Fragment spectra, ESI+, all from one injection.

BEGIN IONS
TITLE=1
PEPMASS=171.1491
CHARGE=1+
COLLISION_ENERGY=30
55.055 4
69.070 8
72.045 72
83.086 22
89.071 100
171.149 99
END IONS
C9H19N2O+; most likely C9H18N2O as [M+H]+. No structure assigned. Retention time: 14.1 min.
Candidates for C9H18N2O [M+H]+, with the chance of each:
28% 3-Cyclohexyl-1,1-dimethylurea, CN(C)C(=O)NC1CCCCC1
72% not listed

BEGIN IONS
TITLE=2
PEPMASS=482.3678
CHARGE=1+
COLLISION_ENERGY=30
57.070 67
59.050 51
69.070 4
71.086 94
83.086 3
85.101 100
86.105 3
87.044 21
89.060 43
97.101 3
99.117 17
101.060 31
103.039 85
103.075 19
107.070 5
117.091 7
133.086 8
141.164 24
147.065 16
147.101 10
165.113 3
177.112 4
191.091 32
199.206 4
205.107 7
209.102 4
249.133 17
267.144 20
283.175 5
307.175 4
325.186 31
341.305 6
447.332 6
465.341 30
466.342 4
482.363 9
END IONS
C24H52NO8+; most likely C24H48O8 as [M+NH4]+. No structure assigned. Retention time: 14.1 min.

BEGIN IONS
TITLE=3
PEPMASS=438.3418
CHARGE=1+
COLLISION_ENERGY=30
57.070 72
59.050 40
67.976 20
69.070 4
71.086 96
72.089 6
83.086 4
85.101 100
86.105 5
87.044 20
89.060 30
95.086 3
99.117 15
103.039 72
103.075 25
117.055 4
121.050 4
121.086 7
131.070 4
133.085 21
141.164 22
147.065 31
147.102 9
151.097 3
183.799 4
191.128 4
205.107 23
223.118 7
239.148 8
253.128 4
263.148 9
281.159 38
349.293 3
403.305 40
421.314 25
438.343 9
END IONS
C22H48NO7+; most likely C22H44O7 as [M+NH4]+. No structure assigned. Retention time: 14.1 min.

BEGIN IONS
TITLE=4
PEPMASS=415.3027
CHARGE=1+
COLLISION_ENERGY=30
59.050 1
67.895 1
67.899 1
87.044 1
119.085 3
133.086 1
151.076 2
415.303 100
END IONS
C21H44NaO6+; most likely C21H44O6 as [M+Na]+. No structure assigned. This ion alone may not settle the call. Retention time: 14.1 min.

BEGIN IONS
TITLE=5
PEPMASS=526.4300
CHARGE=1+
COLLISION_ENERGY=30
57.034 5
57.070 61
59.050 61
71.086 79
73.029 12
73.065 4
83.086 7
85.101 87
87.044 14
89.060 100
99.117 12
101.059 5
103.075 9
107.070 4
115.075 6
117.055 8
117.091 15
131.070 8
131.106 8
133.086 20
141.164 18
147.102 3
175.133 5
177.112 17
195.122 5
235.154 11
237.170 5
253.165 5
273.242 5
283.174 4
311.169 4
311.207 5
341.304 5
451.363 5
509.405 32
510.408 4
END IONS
C27H60NO8+; most likely C27H56O8 as [M+NH4]+. No structure assigned. Retention time: 14.4 min.
Candidates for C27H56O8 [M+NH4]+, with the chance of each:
18% CCCCCCCCCCOCC(C)OCC(C)OCC(C)OCCOCCOCCOCCO (in silico)
82% not listed

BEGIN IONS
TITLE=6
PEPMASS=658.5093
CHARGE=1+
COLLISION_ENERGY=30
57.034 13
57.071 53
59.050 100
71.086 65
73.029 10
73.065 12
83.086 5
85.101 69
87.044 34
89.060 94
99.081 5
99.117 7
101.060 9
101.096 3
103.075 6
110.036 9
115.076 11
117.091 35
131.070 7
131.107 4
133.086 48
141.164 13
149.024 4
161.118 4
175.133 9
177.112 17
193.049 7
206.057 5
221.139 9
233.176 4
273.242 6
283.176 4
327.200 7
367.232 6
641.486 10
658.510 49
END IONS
C33H72NO11+; most likely C33H68O11 as [M+NH4]+. No structure assigned. Retention time: 14.3 min.
Candidates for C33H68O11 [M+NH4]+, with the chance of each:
49% CCCCCCCCCCOCC(C)OCC(C)OCC(C)OCCOCCOCCOCCOCCOCCOCCO
51% not listed

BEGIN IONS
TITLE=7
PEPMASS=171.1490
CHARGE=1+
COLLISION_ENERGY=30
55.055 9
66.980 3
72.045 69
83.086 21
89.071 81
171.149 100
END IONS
C9H19N2O+; most likely C9H18N2O as [M+H]+. No structure assigned. Retention time: 14.7 min.
Candidates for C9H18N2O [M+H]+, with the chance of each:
28% 3-Cyclohexyl-1,1-dimethylurea, CN(C)C(=O)NC1CCCCC1
72% not listed

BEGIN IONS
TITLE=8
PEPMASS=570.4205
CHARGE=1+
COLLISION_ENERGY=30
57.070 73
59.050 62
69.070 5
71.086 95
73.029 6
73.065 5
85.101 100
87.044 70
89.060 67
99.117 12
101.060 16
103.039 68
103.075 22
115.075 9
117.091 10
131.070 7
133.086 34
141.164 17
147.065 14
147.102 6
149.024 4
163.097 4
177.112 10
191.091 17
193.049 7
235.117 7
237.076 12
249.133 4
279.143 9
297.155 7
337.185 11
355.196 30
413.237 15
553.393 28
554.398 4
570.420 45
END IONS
C28H60NO10+; most likely C28H56O10 as [M+NH4]+. No structure assigned. Likely class: Carboxylic acids and derivatives. Retention time: 14.1 min.

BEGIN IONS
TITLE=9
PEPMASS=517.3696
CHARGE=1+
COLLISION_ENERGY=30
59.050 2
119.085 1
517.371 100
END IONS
C26H54NaO8+; most likely C26H54O8 as [M+Na]+. No structure assigned. Likely class: Organooxygen compounds. This ion alone may not settle the call. Retention time: 14.4 min.

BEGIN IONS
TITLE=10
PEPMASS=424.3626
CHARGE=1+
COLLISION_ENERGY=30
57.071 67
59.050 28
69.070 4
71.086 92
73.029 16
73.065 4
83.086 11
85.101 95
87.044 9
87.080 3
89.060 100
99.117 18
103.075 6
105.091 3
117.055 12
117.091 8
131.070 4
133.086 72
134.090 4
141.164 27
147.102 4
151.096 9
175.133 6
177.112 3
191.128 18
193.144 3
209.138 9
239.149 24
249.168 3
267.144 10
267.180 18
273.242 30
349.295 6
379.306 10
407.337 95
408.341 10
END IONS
C22H50NO6+; most likely C22H46O6 as [M+NH4]+. No structure assigned. Likely class: Organooxygen compounds. Retention time: 14.1 min.

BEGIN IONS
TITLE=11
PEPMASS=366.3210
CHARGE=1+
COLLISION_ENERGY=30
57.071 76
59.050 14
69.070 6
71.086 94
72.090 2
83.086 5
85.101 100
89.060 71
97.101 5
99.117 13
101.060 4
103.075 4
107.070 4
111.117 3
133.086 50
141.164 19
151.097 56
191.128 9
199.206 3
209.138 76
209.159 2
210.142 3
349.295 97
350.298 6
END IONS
C19H44NO5+; most likely C19H40O5 as [M+NH4]+. No structure assigned. Likely class: Organooxygen compounds. Retention time: 14.1 min.

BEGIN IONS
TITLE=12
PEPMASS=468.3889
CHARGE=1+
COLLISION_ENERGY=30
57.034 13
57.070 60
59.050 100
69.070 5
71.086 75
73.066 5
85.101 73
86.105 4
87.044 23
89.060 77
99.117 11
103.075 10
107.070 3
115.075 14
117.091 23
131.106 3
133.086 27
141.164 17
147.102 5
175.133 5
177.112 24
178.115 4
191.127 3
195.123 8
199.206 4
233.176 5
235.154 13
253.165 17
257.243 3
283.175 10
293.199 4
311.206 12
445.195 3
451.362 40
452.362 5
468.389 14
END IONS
C24H54NO7+; most likely C24H50O7 as [M+NH4]+. No structure assigned. Likely class: Organooxygen compounds. Retention time: 14.6 min.
Candidates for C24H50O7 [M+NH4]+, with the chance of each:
17% CCCCCCCCCCOCC(C)OCC(C)OCCOCCOCCOCCO (in silico)
83% not listed

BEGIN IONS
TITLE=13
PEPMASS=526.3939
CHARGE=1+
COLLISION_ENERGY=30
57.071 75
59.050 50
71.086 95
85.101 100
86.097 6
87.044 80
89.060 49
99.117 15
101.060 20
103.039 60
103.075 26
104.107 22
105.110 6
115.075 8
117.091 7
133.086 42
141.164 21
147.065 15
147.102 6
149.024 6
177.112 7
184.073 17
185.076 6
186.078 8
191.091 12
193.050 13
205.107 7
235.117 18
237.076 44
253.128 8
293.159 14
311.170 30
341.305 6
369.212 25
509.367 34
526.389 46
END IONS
Ion formula C26H56NO9+; adduct and structure open. Retention time: 14.1 min.

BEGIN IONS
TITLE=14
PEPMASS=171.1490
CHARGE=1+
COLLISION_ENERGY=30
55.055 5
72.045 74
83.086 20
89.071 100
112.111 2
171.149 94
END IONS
C9H19N2O+; most likely C9H18N2O as [M+H]+. No structure assigned. Retention time: 14.4 min.
Candidates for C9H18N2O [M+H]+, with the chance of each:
28% 3-Cyclohexyl-1,1-dimethylurea, CN(C)C(=O)NC1CCCCC1
72% not listed

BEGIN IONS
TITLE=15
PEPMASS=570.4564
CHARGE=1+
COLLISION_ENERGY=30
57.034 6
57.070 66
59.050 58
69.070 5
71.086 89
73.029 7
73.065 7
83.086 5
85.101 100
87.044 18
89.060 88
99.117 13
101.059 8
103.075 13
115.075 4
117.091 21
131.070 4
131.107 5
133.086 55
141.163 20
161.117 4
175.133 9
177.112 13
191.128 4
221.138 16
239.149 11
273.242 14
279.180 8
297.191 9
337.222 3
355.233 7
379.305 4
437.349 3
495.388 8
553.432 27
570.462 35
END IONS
C29H64NO9+; most likely C29H60O9 as [M+NH4]+. No structure assigned. Likely class: Organooxygen compounds. Retention time: 14.4 min.
Candidates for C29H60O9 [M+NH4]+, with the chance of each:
21% CCCCCCCCCCOCC(C)OCC(C)OCC(C)OCCOCCOCCOCCOCCO (in silico)
79% not listed

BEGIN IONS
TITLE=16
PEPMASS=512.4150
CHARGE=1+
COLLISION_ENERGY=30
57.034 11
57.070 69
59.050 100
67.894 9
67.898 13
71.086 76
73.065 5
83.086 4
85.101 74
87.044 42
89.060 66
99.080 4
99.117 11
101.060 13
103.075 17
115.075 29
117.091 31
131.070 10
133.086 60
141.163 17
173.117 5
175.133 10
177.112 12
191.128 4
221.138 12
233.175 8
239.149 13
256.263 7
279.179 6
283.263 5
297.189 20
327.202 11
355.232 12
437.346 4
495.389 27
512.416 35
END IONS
C26H58NO8+; most likely C26H54O8 as [M+NH4]+. No structure assigned. Likely class: Organooxygen compounds. Retention time: 14.6 min.
Candidates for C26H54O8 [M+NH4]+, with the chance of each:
20% CCCCCCCCCCOCC(C)OCC(C)OCCOCCOCCOCCOCCO (in silico)
3% Dodecylheptaglycol, CCCCCCCCCCCCOCCOCCOCCOCCOCCOCCOCCO
77% not listed

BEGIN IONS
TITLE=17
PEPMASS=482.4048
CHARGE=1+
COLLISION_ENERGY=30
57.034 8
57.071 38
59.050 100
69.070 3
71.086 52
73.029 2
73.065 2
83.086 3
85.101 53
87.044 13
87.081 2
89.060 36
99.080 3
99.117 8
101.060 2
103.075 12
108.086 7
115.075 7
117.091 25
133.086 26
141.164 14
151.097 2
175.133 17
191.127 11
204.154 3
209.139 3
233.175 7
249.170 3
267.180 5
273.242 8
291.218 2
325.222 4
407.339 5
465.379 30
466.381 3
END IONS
C25H56NO7+; most likely C25H52O7 as [M+NH4]+. No structure assigned. Retention time: 14.5 min.
Candidates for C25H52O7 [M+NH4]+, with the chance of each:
21% CCCCCCCCCCOCC(C)OCC(C)OCC(C)OCCOCCOCCO (in silico)
3% CCCCCCCCCCCCCOCCOCCOCCOCCOCCOCCO
76% not listed

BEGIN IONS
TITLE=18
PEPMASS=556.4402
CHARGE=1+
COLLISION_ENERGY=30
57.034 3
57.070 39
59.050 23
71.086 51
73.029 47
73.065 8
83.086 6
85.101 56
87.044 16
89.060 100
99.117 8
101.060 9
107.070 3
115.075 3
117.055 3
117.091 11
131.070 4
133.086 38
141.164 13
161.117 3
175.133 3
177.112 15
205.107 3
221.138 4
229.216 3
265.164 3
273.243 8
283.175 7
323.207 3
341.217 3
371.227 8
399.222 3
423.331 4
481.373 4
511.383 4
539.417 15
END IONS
C28H62NO9+; most likely C28H58O9 as [M+NH4]+. No structure assigned. Likely class: Organooxygen compounds. Retention time: 14.0 min.
Candidates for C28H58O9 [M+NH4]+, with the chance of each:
43% CCCCCCCCCCOCC(C)OCC(C)OCCOCCOCCOCCOCCOCCO
5% Octaethylene glycol monododecyl ether, CCCCCCCCCCCCOCCOCCOCCOCCOCCOCCOCCOCCO
52% not listed

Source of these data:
Acquired on: Thermo Scientific Q Exactive Plus
